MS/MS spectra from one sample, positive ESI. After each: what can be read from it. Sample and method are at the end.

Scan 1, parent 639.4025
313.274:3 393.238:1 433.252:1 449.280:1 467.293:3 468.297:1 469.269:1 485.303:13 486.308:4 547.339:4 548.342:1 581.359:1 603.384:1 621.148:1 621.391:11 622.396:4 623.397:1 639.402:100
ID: Ion C40H56NaO5+, likely [M+Na]+ of C40H56O5; structure open. Likely class: Prenol lipids. (p = 0.97). Observed at 446 s.
Peak assignments: 639.402 C40H56NaO5+ precursor; 621.391 C40H54NaO4+; 581.359 C37H50NaO4+; 547.339 C33H48NaO5+; 433.252 C30H34NaO+; 313.274 C19H37O3+
Chance of each structure for C40H56O5 [M+Na]+: Fucoxanthinol, CC(C=C=C1C(C)(C)CC(O)CC1(C)O)=CC=CC(C)=CC=CC=C(C)C=CC=C(C)C(=O)CC12OC1(C)CC(O)CC2(C)C (29%); Allenicmytiloxanthin, CC(C=C=C1C(C)(C)CC(O)CC1(C)O)=CC=CC(C)=CC=CC=C(C)C=CC=C(C)C(O)=CC(=O)C1(C)CC(O)CC1(C)C (3%); none of these (68%)

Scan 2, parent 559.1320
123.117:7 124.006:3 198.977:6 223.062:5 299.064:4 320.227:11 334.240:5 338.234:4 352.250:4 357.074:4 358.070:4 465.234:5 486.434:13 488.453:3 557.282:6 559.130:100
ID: No annotation. Observed at 522 s.

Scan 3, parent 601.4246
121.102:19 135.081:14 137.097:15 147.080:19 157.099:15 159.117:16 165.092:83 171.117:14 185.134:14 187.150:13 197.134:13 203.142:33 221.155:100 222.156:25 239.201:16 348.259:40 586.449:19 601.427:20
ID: The ion is C40H57O4+. Likely class: Prenol lipids. (p = 0.90). Observed at 544 s.
Peak assignments: 601.427 C40H57O4+ precursor; 239.201 C15H27O2+; 221.155 C14H21O2+; 185.134 C14H17+; 171.117 C13H15+; 165.092 C10H13O2+; 159.117 C12H15+; 147.080 C10H11O+; 137.097 C9H13O+; 135.081 C9H11O+; 121.102 C9H13+

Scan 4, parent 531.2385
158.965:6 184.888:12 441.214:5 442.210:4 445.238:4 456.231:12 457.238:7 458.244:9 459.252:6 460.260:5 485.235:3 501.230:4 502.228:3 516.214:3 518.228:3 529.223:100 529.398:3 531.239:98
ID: Not annotated. Observed at 587 s.

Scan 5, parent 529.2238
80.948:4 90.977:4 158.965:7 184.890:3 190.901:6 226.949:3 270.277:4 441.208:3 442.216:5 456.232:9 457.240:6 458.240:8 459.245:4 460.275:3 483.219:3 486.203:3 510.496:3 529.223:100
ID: Unassigned. Observed at 593 s.

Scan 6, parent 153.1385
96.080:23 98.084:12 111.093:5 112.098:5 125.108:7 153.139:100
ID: C9H16N2, seen as [M+H]+. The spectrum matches 1,8-Diazabicyclo[5.4.0]undec-7-ene, C1CCC2=NCCCN2CC1 (MSI level 2). Belongs to Organoheterocyclic compounds / Azepanes. Observed at 606 s.
Peak assignments: 153.139 C9H17N2+ precursor; 125.108 C7H13N2+; 111.093 C6H11N2+; 96.080 C6H10N+

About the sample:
Organism or sample type: Kyphosus
MS platform: maXis
Study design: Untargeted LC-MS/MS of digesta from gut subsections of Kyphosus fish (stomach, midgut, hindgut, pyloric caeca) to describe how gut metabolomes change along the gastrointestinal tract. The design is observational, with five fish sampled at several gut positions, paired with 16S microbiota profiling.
Gut section: hindgut
Material: gut digesta
Extract: 50% MeOH/H2O
Method: polar C18, ESI positive, DDA, maXis HD
Project: Fishgut Samples from Kona June 2019
